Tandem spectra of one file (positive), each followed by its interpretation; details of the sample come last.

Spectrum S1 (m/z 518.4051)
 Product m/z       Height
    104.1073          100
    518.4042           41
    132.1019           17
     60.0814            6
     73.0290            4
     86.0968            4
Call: The ion is C28H56NO7+. (p = 0.98). RT 11.5 min.
Peaks:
60.0814 = C3H10N+
73.0290 = C3H5O2+
86.0968 = C5H12N+
104.1073 = C5H14NO+
132.1019 = C6H14NO2+
518.4042 = precursor

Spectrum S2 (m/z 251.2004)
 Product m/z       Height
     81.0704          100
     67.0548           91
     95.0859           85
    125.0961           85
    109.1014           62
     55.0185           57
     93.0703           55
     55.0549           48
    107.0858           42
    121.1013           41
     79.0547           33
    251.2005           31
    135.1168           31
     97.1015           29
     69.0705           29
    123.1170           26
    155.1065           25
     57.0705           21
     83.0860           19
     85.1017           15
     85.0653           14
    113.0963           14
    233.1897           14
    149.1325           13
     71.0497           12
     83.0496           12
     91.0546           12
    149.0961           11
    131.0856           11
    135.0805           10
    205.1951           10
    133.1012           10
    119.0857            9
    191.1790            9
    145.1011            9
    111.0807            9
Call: The ion is C16H27O2+. (p = 1.00). RT 11.5 min.
Peaks:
55.0185 = C3H3O+ (loss of C13H24O)
55.0549 = C4H7+ (loss of C12H20O2)
57.0705 = C4H9+ (loss of C12H18O2)
67.0548 = C5H7+ (loss of C11H20O2)
69.0705 = C5H9+ (loss of C11H18O2)
71.0497 = C4H7O+ (loss of C12H20O)
79.0547 = C6H7+ (loss of C10H20O2)
81.0704 = C6H9+ (loss of C10H18O2)
83.0496 = C5H7O+ (loss of C11H20O)
83.0860 = C6H11+ (loss of C10H16O2)
85.0653 = C5H9O+ (loss of C11H18O)
85.1017 = C6H13+ (loss of C10H14O2)
91.0546 = C7H7+ (loss of C9H20O2)
93.0703 = C7H9+ (loss of C9H18O2)
95.0859 = C7H11+ (loss of C9H16O2)
97.1015 = C7H13+ (loss of C9H14O2)
107.0858 = C8H11+ (loss of C8H16O2)
109.1014 = C8H13+ (loss of C8H14O2)
111.0807 = C7H11O+ (loss of C9H16O)
113.0963 = C7H13O+ (loss of C9H14O)
119.0857 = C9H11+ (loss of C7H16O2)
121.1013 = C9H13+ (loss of C7H14O2)
123.1170 = C9H15+ (loss of C7H12O2)
125.0961 = C8H13O+ (loss of C8H14O)
131.0856 = C10H11+ (loss of C6H16O2)
133.1012 = C10H13+ (loss of C6H14O2)
135.0805 = C9H11O+ (loss of C7H16O)
135.1168 = C10H15+ (loss of C6H12O2)
149.0961 = C10H13O+ (loss of C6H14O)
149.1325 = C11H17+ (loss of C5H10O2)
155.1065 = C9H15O2+ (loss of C7H12)
191.1790 = C14H23+ (loss of C2H4O2)
205.1951 = C15H25+ (loss of CH2O2)
233.1897 = C16H25O+ (loss of H2O)
251.2005 = precursor

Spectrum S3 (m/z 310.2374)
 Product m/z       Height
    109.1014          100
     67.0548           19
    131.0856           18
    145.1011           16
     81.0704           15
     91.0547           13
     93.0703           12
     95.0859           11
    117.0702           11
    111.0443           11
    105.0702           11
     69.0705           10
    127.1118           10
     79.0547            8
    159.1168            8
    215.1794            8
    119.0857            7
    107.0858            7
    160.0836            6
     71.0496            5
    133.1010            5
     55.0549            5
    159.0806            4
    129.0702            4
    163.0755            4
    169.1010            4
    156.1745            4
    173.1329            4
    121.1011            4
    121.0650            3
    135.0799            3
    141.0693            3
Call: Ion C18H32NO3+, likely [M+NH4]+ of C18H28O3; structure open. (p = 0.91). RT 11.5 min.
Peaks:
55.0549 = C4H7+
67.0548 = C5H7+
69.0705 = C5H9+
71.0496 = C4H7O+
79.0547 = C6H7+
81.0704 = C6H9+
91.0547 = C7H7+
93.0703 = C7H9+
95.0859 = C7H11+
105.0702 = C8H9+
107.0858 = C8H11+
109.1014 = C8H13+
111.0443 = C6H7O2+ (loss of C12H25NO)
117.0702 = C9H9+ (loss of C9H23NO3)
119.0857 = C9H11+ (loss of C9H21NO3)
127.1118 = C8H15O+ (loss of C10H17NO2)
129.0702 = C10H9+ (loss of C8H23NO3)
131.0856 = C10H11+ (loss of C8H21NO3)
133.1010 = C10H13+ (loss of C8H19NO3)
145.1011 = C11H13+ (loss of C7H19NO3)
159.0806 = C11H11O+ (loss of C7H21NO2)
159.1168 = C12H15+ (loss of C6H17NO3)
215.1794 = C16H23+ (loss of C2H9NO3)

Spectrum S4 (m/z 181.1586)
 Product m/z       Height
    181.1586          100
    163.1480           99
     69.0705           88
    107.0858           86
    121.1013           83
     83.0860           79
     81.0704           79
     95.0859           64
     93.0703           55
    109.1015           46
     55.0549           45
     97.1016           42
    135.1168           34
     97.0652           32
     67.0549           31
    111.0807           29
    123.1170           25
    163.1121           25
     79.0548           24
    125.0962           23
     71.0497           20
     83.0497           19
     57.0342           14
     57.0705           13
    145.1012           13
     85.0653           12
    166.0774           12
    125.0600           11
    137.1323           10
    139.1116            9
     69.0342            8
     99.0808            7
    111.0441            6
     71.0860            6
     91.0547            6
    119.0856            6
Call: The ion is C12H21O+. (p = 1.00). RT 11.5 min.
Peaks:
55.0549 = C4H7+ (loss of C8H14O)
57.0342 = C3H5O+ (loss of C9H16)
57.0705 = C4H9+ (loss of C8H12O)
67.0549 = C5H7+ (loss of C7H14O)
69.0342 = C4H5O+ (loss of C8H16)
69.0705 = C5H9+ (loss of C7H12O)
71.0497 = C4H7O+ (loss of C8H14)
71.0860 = C5H11+ (loss of C7H10O)
79.0548 = C6H7+ (loss of C6H14O)
81.0704 = C6H9+ (loss of C6H12O)
83.0497 = C5H7O+ (loss of C7H14)
83.0860 = C6H11+ (loss of C6H10O)
85.0653 = C5H9O+ (loss of C7H12)
91.0547 = C7H7+ (loss of C5H14O)
93.0703 = C7H9+ (loss of C5H12O)
95.0859 = C7H11+ (loss of C5H10O)
97.0652 = C6H9O+ (loss of C6H12)
97.1016 = C7H13+ (loss of C5H8O)
99.0808 = C6H11O+ (loss of C6H10)
107.0858 = C8H11+ (loss of C4H10O)
109.1015 = C8H13+ (loss of C4H8O)
111.0807 = C7H11O+ (loss of C5H10)
119.0856 = C9H11+ (loss of C3H10O)
121.1013 = C9H13+ (loss of C3H8O)
123.1170 = C9H15+ (loss of C3H6O)
125.0962 = C8H13O+ (loss of C4H8)
135.1168 = C10H15+ (loss of C2H6O)
137.1323 = C10H17+ (loss of C2H4O)
139.1116 = C9H15O+ (loss of C3H6)
163.1480 = C12H19+ (loss of H2O)
181.1586 = precursor

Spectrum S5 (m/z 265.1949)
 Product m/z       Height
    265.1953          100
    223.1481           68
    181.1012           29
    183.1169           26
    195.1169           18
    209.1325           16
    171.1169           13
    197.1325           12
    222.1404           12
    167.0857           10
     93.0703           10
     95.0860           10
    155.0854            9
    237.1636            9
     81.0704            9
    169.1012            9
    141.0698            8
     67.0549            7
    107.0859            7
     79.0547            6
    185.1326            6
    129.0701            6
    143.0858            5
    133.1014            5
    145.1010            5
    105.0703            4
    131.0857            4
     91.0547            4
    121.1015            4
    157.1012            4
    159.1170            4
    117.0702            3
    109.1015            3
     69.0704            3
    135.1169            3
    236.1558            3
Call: The ion is C20H25+. (p = 0.99). RT 11.5 min.
Peaks:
67.0549 = C5H7+ (loss of C15H18)
69.0704 = C5H9+ (loss of C15H16)
79.0547 = C6H7+ (loss of C14H18)
81.0704 = C6H9+ (loss of C14H16)
91.0547 = C7H7+ (loss of C13H18)
93.0703 = C7H9+ (loss of C13H16)
95.0860 = C7H11+ (loss of C13H14)
105.0703 = C8H9+ (loss of C12H16)
107.0859 = C8H11+ (loss of C12H14)
109.1015 = C8H13+ (loss of C12H12)
117.0702 = C9H9+ (loss of C11H16)
121.1015 = C9H13+ (loss of C11H12)
129.0701 = C10H9+ (loss of C10H16)
131.0857 = C10H11+ (loss of C10H14)
133.1014 = C10H13+ (loss of C10H12)
135.1169 = C10H15+ (loss of C10H10)
141.0698 = C11H9+ (loss of C9H16)
143.0858 = C11H11+ (loss of C9H14)
145.1010 = C11H13+ (loss of C9H12)
155.0854 = C12H11+ (loss of C8H14)
157.1012 = C12H13+ (loss of C8H12)
159.1170 = C12H15+ (loss of C8H10)
167.0857 = C13H11+ (loss of C7H14)
169.1012 = C13H13+ (loss of C7H12)
171.1169 = C13H15+ (loss of C7H10)
181.1012 = C14H13+ (loss of C6H12)
183.1169 = C14H15+ (loss of C6H10)
185.1326 = C14H17+ (loss of C6H8)
195.1169 = C15H15+ (loss of C5H10)
197.1325 = C15H17+ (loss of C5H8)
209.1325 = C16H17+ (loss of C4H8)
222.1404 = C17H18+•
223.1481 = C17H19+ (loss of C3H6)
237.1636 = C18H21+ (loss of C2H4)
265.1953 = precursor

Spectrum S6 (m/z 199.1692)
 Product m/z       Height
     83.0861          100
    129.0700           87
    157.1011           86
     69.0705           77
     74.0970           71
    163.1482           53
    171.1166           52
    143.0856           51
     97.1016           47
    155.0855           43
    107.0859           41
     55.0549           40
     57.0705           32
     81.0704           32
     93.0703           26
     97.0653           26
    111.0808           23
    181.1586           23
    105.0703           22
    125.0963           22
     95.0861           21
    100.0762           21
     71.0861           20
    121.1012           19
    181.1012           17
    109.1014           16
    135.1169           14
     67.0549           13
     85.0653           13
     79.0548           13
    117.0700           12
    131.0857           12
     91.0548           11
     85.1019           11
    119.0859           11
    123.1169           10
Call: The ion is C12H23O2+. This ion alone may not settle the call. (p = 0.98). RT 11.5 min.
Peaks:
55.0549 = C4H7+ (loss of C8H16O2)
57.0705 = C4H9+ (loss of C8H14O2)
67.0549 = C5H7+ (loss of C7H16O2)
69.0705 = C5H9+ (loss of C7H14O2)
71.0861 = C5H11+ (loss of C7H12O2)
79.0548 = C6H7+ (loss of C6H16O2)
81.0704 = C6H9+ (loss of C6H14O2)
83.0861 = C6H11+ (loss of C6H12O2)
85.0653 = C5H9O+ (loss of C7H14O)
85.1019 = C6H13+ (loss of C6H10O2)
91.0548 = C7H7+ (loss of C5H16O2)
93.0703 = C7H9+ (loss of C5H14O2)
95.0861 = C7H11+ (loss of C5H12O2)
97.0653 = C6H9O+ (loss of C6H14O)
97.1016 = C7H13+ (loss of C5H10O2)
105.0703 = C8H9+ (loss of C4H14O2)
107.0859 = C8H11+ (loss of C4H12O2)
109.1014 = C8H13+ (loss of C4H10O2)
111.0808 = C7H11O+ (loss of C5H12O)
119.0859 = C9H11+ (loss of C3H12O2)
121.1012 = C9H13+ (loss of C3H10O2)
123.1169 = C9H15+ (loss of C3H8O2)
125.0963 = C8H13O+ (loss of C4H10O)
135.1169 = C10H15+ (loss of C2H8O2)
163.1482 = C12H19+ (loss of 2 H2O)
181.1586 = C12H21O+ (loss of H2O)

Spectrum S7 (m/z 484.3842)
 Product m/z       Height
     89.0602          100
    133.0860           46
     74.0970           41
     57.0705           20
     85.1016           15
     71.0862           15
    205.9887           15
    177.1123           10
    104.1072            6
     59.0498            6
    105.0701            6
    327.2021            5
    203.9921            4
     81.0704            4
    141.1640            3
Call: The ion is C24H54NO8+. Likely class: Organooxygen compounds. (p = 0.92). RT 11.5 min.
Peaks:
57.0705 = C4H9+
59.0498 = C3H7O+
71.0862 = C5H11+
81.0704 = C6H9+
85.1016 = C6H13+
89.0602 = C4H9O2+
105.0701 = C8H9+
133.0860 = C6H13O3+
177.1123 = C8H17O4+
327.2021 = C14H31O8+ (loss of C10H23N)

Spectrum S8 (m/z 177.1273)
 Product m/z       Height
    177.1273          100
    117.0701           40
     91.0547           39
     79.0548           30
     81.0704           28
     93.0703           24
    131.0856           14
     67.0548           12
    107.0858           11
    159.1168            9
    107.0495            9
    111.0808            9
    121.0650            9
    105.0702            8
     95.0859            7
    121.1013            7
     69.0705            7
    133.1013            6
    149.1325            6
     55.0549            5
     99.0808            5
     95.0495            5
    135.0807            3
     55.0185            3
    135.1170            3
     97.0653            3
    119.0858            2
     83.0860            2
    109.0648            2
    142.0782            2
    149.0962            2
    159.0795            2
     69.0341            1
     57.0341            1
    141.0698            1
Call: The ion is C12H17O+. (p = 1.00). RT 11.6 min.
Peaks:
55.0185 = C3H3O+ (loss of C9H14)
55.0549 = C4H7+ (loss of C8H10O)
67.0548 = C5H7+ (loss of C7H10O)
69.0705 = C5H9+ (loss of C7H8O)
79.0548 = C6H7+ (loss of C6H10O)
81.0704 = C6H9+ (loss of C6H8O)
83.0860 = C6H11+ (loss of C6H6O)
91.0547 = C7H7+ (loss of C5H10O)
93.0703 = C7H9+ (loss of C5H8O)
95.0495 = C6H7O+ (loss of C6H10)
95.0859 = C7H11+ (loss of C5H6O)
97.0653 = C6H9O+ (loss of C6H8)
99.0808 = C6H11O+ (loss of C6H6)
105.0702 = C8H9+ (loss of C4H8O)
107.0495 = C7H7O+ (loss of C5H10)
107.0858 = C8H11+ (loss of C4H6O)
109.0648 = C7H9O+ (loss of C5H8)
111.0808 = C7H11O+ (loss of C5H6)
117.0701 = C9H9+ (loss of C3H8O)
119.0858 = C9H11+ (loss of C3H6O)
121.0650 = C8H9O+ (loss of C4H8)
121.1013 = C9H13+ (loss of C3H4O)
131.0856 = C10H11+ (loss of C2H6O)
133.1013 = C10H13+ (loss of C2H4O)
135.0807 = C9H11O+ (loss of C3H6)
135.1170 = C10H15+ (loss of C2H2O)
149.0962 = C10H13O+ (loss of C2H4)
149.1325 = C11H17+ (loss of CO)
159.1168 = C12H15+ (loss of H2O)
177.1273 = precursor

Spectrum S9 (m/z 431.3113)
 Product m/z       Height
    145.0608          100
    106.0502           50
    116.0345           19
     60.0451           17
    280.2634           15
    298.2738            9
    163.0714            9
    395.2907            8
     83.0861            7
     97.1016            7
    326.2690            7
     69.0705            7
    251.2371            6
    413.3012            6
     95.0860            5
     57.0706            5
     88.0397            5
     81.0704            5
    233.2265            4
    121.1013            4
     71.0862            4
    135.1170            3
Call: Ion C22H43N2O6+, likely [M+H]+ of C22H42N2O6; structure open. Likely class: Carboxylic acids and derivatives. (p = 0.98). RT 11.6 min.
Possible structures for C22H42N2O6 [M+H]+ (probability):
N-3-hydroxy-13-methyl-hexadecanoyl glycyl-serine, CC(C)CCCCCCCCCCCC(O)CC(=O)NCC(=O)NC(CO)C(=O)O: 30%
CCCCCCCCCCCCCCC(O)CC(=O)NCC(=O)NC(CO)C(=O)O (in silico): 3%
CCCC(C)CCCCCCCCCC(O)CC(=O)NCC(=O)NC(CO)C(=O)O: 3%
none of these: 64%
Peaks:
57.0706 = C4H9+
60.0451 = C2H6NO+
69.0705 = C5H9+
81.0704 = C6H9+
83.0861 = C6H11+
88.0397 = C3H6NO2+
95.0860 = C7H11+
97.1016 = C7H13+
106.0502 = C3H8NO3+
116.0345 = C4H6NO3+
121.1013 = C9H13+
145.0608 = C5H9N2O3+
163.0714 = C5H11N2O4+
233.2265 = C17H29+ (loss of C5H14N2O6)
251.2371 = C17H31O+ (loss of C5H12N2O5)
280.2634 = C18H34NO+ (loss of C4H9NO5)
298.2738 = C18H36NO2+ (loss of C4H7NO4)
326.2690 = C19H36NO3+ (loss of C3H7NO3)
395.2907 = C22H39N2O4+ (loss of 2 H2O)
413.3012 = C22H41N2O5+ (loss of H2O)

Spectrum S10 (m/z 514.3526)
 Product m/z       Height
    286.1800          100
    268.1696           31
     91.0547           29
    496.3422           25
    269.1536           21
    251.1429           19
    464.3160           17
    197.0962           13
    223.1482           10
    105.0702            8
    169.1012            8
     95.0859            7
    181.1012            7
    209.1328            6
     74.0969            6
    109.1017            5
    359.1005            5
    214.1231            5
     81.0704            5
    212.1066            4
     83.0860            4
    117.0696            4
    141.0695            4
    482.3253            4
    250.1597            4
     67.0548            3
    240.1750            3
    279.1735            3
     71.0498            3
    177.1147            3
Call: The ion is C31H48NO5+. (p = 0.96). RT 11.6 min.
Peaks:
74.0969 = C4H12N+
81.0704 = C6H9+
83.0860 = C6H11+
91.0547 = C7H7+
95.0859 = C7H11+
105.0702 = C8H9+
109.1017 = C8H13+
169.1012 = C13H13+
181.1012 = C14H13+
197.0962 = C14H13O+
209.1328 = C16H17+
212.1066 = C14H14NO+
214.1231 = C14H16NO+
223.1482 = C17H19+
251.1429 = C18H19O+
268.1696 = C18H22NO+
269.1536 = C18H21O2+
286.1800 = C18H24NO2+
464.3160 = C30H42NO3+ (loss of CH6O2)
496.3422 = C31H46NO4+ (loss of H2O)

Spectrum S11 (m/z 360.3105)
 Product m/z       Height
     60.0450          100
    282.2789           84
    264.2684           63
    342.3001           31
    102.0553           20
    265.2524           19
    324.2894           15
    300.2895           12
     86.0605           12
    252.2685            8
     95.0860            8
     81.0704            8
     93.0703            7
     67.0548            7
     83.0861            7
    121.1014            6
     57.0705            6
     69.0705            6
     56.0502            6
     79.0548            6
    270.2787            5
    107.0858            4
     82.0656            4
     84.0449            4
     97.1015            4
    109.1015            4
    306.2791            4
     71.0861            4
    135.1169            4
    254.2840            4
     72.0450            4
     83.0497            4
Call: [M+H]+ of Cer 20:0;O3, C20H41NO4. (p = 0.91). RT 11.6 min.
Peaks:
56.0502 = C3H6N+
57.0705 = C4H9+
60.0450 = C2H6NO+
67.0548 = C5H7+
69.0705 = C5H9+
79.0548 = C6H7+
81.0704 = C6H9+
82.0656 = C5H8N+
83.0861 = C6H11+
84.0449 = C4H6NO+
86.0605 = C4H8NO+
93.0703 = C7H9+
95.0860 = C7H11+
97.1015 = C7H13+
102.0553 = C4H8NO2+
107.0858 = C8H11+
109.1015 = C8H13+
121.1014 = C9H13+
252.2685 = C17H34N+ (loss of C3H8O4)
264.2684 = C18H34N+ (loss of C2H8O4)
265.2524 = C18H33O+ (loss of C2H9NO3)
282.2789 = C18H36NO+ (loss of C2H6O3)

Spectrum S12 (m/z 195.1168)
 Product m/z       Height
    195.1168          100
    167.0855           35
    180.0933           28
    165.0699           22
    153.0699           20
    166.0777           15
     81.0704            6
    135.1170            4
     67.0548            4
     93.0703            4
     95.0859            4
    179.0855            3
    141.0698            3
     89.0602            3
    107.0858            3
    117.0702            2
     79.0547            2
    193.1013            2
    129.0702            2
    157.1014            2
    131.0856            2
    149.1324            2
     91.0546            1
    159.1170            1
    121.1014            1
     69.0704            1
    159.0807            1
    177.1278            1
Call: The ion is C15H15+. (p = 1.00). RT 11.6 min.
Peaks:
67.0548 = C5H7+ (loss of C10H8)
79.0547 = C6H7+ (loss of C9H8)
81.0704 = C6H9+ (loss of C9H6)
93.0703 = C7H9+ (loss of C8H6)
95.0859 = C7H11+ (loss of C8H4)
107.0858 = C8H11+ (loss of C7H4)
117.0702 = C9H9+ (loss of C6H6)
129.0702 = C10H9+ (loss of C5H6)
131.0856 = C10H11+ (loss of C5H4)
141.0698 = C11H9+ (loss of C4H6)
153.0699 = C12H9+ (loss of C3H6)
157.1014 = C12H13+ (loss of C3H2)
165.0699 = C13H9+ (loss of C2H6)
166.0777 = C13H10+•
167.0855 = C13H11+ (loss of C2H4)
179.0855 = C14H11+ (loss of CH4)
180.0933 = C14H12+•
195.1168 = precursor

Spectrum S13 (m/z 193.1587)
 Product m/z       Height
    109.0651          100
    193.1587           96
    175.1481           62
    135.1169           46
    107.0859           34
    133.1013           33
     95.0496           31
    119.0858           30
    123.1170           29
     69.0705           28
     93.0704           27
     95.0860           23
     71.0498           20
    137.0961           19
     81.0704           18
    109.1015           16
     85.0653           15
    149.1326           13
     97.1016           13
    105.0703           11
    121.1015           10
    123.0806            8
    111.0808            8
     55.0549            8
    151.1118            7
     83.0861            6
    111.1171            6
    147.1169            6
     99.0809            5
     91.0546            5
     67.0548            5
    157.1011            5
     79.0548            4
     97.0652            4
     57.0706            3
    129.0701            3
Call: The ion is C13H21O+. (p = 1.00). RT 11.6 min.
Possible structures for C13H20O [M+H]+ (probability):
Ionone, CC(=O)C=CC1C(C)=CCCC1(C)C: 39%
pseudoionone, CC(=O)C=CC=C(C)CCC=C(C)C: 10%
7-methyl-4-propan-2-yl-1,3,3a,4,5,7a-hexahydroinden-2-one, CC1=CCC(C(C)C)C2CC(=O)CC12: 4%
none of these: 47%
Peaks:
55.0549 = C4H7+ (loss of C9H14O)
67.0548 = C5H7+ (loss of C8H14O)
69.0705 = C5H9+ (loss of C8H12O)
71.0498 = C4H7O+ (loss of C9H14)
79.0548 = C6H7+ (loss of C7H14O)
81.0704 = C6H9+ (loss of C7H12O)
83.0861 = C6H11+ (loss of C7H10O)
85.0653 = C5H9O+ (loss of C8H12)
91.0546 = C7H7+ (loss of C6H14O)
93.0704 = C7H9+ (loss of C6H12O)
95.0496 = C6H7O+ (loss of C7H14)
95.0860 = C7H11+ (loss of C6H10O)
97.1016 = C7H13+ (loss of C6H8O)
99.0809 = C6H11O+ (loss of C7H10)
105.0703 = C8H9+ (loss of C5H12O)
107.0859 = C8H11+ (loss of C5H10O)
109.0651 = C7H9O+ (loss of C6H12)
109.1015 = C8H13+ (loss of C5H8O)
111.0808 = C7H11O+ (loss of C6H10)
111.1171 = C8H15+ (loss of C5H6O)
119.0858 = C9H11+ (loss of C4H10O)
121.1015 = C9H13+ (loss of C4H8O)
123.0806 = C8H11O+ (loss of C5H10)
123.1170 = C9H15+ (loss of C4H6O)
133.1013 = C10H13+ (loss of C3H8O)
135.1169 = C10H15+ (loss of C3H6O)
137.0961 = C9H13O+ (loss of C4H8)
147.1169 = C11H15+ (loss of C2H6O)
149.1326 = C11H17+ (loss of C2H4O)
151.1118 = C10H15O+ (loss of C3H6)
175.1481 = C13H19+ (loss of H2O)
193.1587 = precursor

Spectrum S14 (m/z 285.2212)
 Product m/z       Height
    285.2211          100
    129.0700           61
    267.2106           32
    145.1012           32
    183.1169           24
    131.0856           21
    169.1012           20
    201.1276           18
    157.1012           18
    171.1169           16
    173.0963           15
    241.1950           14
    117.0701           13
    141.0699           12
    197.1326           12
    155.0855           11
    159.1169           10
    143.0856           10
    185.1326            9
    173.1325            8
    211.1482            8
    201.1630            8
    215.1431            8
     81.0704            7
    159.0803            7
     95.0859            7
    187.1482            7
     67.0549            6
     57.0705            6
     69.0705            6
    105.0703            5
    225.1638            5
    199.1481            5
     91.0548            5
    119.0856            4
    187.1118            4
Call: The ion is C20H29O+. (p = 1.00). RT 11.7 min.
Peaks:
57.0705 = C4H9+
67.0549 = C5H7+
69.0705 = C5H9+
81.0704 = C6H9+
91.0548 = C7H7+ (loss of C13H22O)
95.0859 = C7H11+ (loss of C13H18O)
105.0703 = C8H9+ (loss of C12H20O)
117.0701 = C9H9+ (loss of C11H20O)
119.0856 = C9H11+ (loss of C11H18O)
129.0700 = C10H9+ (loss of C10H20O)
131.0856 = C10H11+ (loss of C10H18O)
141.0699 = C11H9+ (loss of C9H20O)
143.0856 = C11H11+ (loss of C9H18O)
145.1012 = C11H13+ (loss of C9H16O)
155.0855 = C12H11+ (loss of C8H18O)
157.1012 = C12H13+ (loss of C8H16O)
159.0803 = C11H11O+ (loss of C9H18)
159.1169 = C12H15+ (loss of C8H14O)
169.1012 = C13H13+ (loss of C7H16O)
171.1169 = C13H15+ (loss of C7H14O)
173.0963 = C12H13O+ (loss of C8H16)
173.1325 = C13H17+ (loss of C7H12O)
183.1169 = C14H15+ (loss of C6H14O)
185.1326 = C14H17+ (loss of C6H12O)
187.1118 = C13H15O+ (loss of C7H14)
187.1482 = C14H19+ (loss of C6H10O)
197.1326 = C15H17+ (loss of C5H12O)
199.1481 = C15H19+ (loss of C5H10O)
201.1276 = C14H17O+ (loss of C6H12)
211.1482 = C16H19+ (loss of C4H10O)
215.1431 = C15H19O+ (loss of C5H10)
225.1638 = C17H21+ (loss of C3H8O)
241.1950 = C18H25+ (loss of C2H4O)
267.2106 = C20H27+ (loss of H2O)
285.2211 = precursor

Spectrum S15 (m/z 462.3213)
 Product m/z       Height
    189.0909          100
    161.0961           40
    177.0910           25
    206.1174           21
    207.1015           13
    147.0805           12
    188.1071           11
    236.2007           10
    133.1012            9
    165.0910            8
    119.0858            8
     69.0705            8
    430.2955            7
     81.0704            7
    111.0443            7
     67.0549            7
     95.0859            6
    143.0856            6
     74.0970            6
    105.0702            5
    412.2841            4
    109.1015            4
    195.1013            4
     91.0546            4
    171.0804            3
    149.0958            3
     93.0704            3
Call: The ion is C27H44NO5+. (p = 0.99). RT 11.7 min.
Peaks:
67.0549 = C5H7+
69.0705 = C5H9+
74.0970 = C4H12N+
81.0704 = C6H9+
95.0859 = C7H11+
105.0702 = C8H9+
109.1015 = C8H13+
111.0443 = C6H7O2+
119.0858 = C9H11+
133.1012 = C10H13+
143.0856 = C11H11+
147.0805 = C10H11O+
161.0961 = C11H13O+
165.0910 = C10H13O2+
177.0910 = C11H13O2+
188.1071 = C12H14NO+
189.0909 = C12H13O2+
195.1013 = C11H15O3+
206.1174 = C12H16NO2+
207.1015 = C12H15O3+
236.2007 = C15H26NO+
430.2955 = C26H40NO4+ (loss of CH4O)

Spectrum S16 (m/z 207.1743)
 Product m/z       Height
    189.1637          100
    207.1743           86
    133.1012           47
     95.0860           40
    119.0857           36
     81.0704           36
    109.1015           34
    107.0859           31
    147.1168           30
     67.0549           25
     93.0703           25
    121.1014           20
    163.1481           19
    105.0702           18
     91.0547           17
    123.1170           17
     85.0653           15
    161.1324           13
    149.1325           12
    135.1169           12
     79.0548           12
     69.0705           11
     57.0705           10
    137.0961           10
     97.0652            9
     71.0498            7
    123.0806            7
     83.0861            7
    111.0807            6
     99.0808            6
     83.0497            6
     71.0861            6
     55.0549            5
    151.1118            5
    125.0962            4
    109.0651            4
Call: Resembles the [M+H]+ spectrum of b-Caryophyllene oxide (C=C1CCC2OC2(C)CCC2C1CC2(C)C, m/z 221.1900); the precursor differs by -CH2. So [M+H]+ of C14H22O. Reads as one CH2 fewer (demethylated form or lower homolog). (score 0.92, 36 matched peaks). RT 11.7 min.
Peaks:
55.0549 = C4H7+ (loss of C10H16O)
57.0705 = C4H9+ (loss of C10H14O)
67.0549 = C5H7+ (loss of C9H16O)
69.0705 = C5H9+ (loss of C9H14O)
71.0498 = C4H7O+ (loss of C10H16)
79.0548 = C6H7+ (loss of C8H16O)
81.0704 = C6H9+ (loss of C8H14O)
83.0497 = C5H7O+ (loss of C9H16)
83.0861 = C6H11+ (loss of C8H12O)
85.0653 = C5H9O+ (loss of C9H14)
91.0547 = C7H7+ (loss of C7H16O)
93.0703 = C7H9+ (loss of C7H14O)
95.0860 = C7H11+ (loss of C7H12O)
97.0652 = C6H9O+ (loss of C8H14)
105.0702 = C8H9+ (loss of C6H14O)
107.0859 = C8H11+ (loss of C6H12O)
109.0651 = C7H9O+ (loss of C7H14)
109.1015 = C8H13+ (loss of C6H10O)
111.0807 = C7H11O+ (loss of C7H12)
119.0857 = C9H11+ (loss of C5H12O)
121.1014 = C9H13+ (loss of C5H10O)
123.0806 = C8H11O+ (loss of C6H12)
123.1170 = C9H15+ (loss of C5H8O)
125.0962 = C8H13O+ (loss of C6H10)
133.1012 = C10H13+ (loss of C4H10O)
135.1169 = C10H15+ (loss of C4H8O)
137.0961 = C9H13O+ (loss of C5H10)
147.1168 = C11H15+ (loss of C3H8O)
149.1325 = C11H17+ (loss of C3H6O)
151.1118 = C10H15O+ (loss of C4H8)
161.1324 = C12H17+ (loss of C2H6O)
163.1481 = C12H19+ (loss of C2H4O)
189.1637 = C14H21+ (loss of H2O)
207.1743 = precursor

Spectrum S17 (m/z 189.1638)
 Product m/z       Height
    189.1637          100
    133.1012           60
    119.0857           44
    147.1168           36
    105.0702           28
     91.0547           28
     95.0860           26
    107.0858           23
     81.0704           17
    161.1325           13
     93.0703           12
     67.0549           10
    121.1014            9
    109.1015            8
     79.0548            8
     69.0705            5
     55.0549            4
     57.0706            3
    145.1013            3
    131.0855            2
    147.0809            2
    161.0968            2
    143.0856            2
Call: The ion is C14H21+. (p = 1.00) Possibly an in-source product of S16. RT 11.7 min.
Peaks:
55.0549 = C4H7+ (loss of C10H14)
57.0706 = C4H9+ (loss of C10H12)
67.0549 = C5H7+ (loss of C9H14)
69.0705 = C5H9+ (loss of C9H12)
79.0548 = C6H7+ (loss of C8H14)
81.0704 = C6H9+ (loss of C8H12)
91.0547 = C7H7+ (loss of C7H14)
93.0703 = C7H9+ (loss of C7H12)
95.0860 = C7H11+ (loss of C7H10)
105.0702 = C8H9+ (loss of C6H12)
107.0858 = C8H11+ (loss of C6H10)
109.1015 = C8H13+ (loss of C6H8)
119.0857 = C9H11+ (loss of C5H10)
121.1014 = C9H13+ (loss of C5H8)
131.0855 = C10H11+ (loss of C4H10)
133.1012 = C10H13+ (loss of C4H8)
145.1013 = C11H13+ (loss of C3H8)
147.1168 = C11H15+ (loss of C3H6)
161.1325 = C12H17+ (loss of C2H4)
189.1637 = precursor

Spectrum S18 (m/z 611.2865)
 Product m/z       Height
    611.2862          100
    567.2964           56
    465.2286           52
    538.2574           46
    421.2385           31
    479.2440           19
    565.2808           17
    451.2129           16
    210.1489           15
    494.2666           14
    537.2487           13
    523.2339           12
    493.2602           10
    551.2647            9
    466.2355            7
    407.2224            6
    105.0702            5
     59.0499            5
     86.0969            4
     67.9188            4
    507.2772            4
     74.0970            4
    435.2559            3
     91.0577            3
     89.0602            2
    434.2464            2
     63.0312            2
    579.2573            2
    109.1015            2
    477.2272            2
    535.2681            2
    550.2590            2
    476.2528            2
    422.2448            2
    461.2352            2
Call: Ion C35H39N4O6+, likely [M+H]+ of C35H38N4O6; structure open. Likely class: Tetrapyrroles and derivatives. (p = 0.96). RT 11.7 min.
Possible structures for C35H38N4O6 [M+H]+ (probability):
CCC1=C(C)C2=NC1=CC1=NC(=C(CC(=O)OC)C3=NC(=CC4=NC(=C2)C(CC)=C4C)C(C)C3CCC(=O)O)C(C(=O)O)=C1C (in silico): 6%
CCC1c2cc3[nH]c4c(c3C)C(=O)C(C(=O)O)c4c3nc(cc4[nH]c(cc(n2)C1C)c(C(C)=O)c4C)C(C)C3CCC(=O)OC: 6%
none of these: 88%
Peaks:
59.0499 = C3H7O+
74.0970 = C4H12N+
86.0969 = C5H12N+
105.0702 = C8H9+
210.1489 = C12H20NO2+
407.2224 = C26H31O4+
435.2559 = C29H31N4+ (loss of C6H8O6)
466.2355 = C26H32N3O5+ (loss of C9H7NO)
507.2772 = C32H35N4O2+ (loss of C3H4O4)
523.2339 = C31H31N4O4+ (loss of C4H8O2)
538.2574 = C32H34N4O4+•
565.2808 = C34H37N4O4+ (loss of CH2O2)
567.2964 = C34H39N4O4+ (loss of CO2)
611.2862 = precursor

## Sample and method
Sample origin: Rivularia sp.
Acquired on: Q Exactive HF
Study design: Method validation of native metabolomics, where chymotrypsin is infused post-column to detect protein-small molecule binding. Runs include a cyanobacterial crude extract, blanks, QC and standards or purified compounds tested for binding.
Sample metadata: material: cyanobacterial biofilm crude extract
Study: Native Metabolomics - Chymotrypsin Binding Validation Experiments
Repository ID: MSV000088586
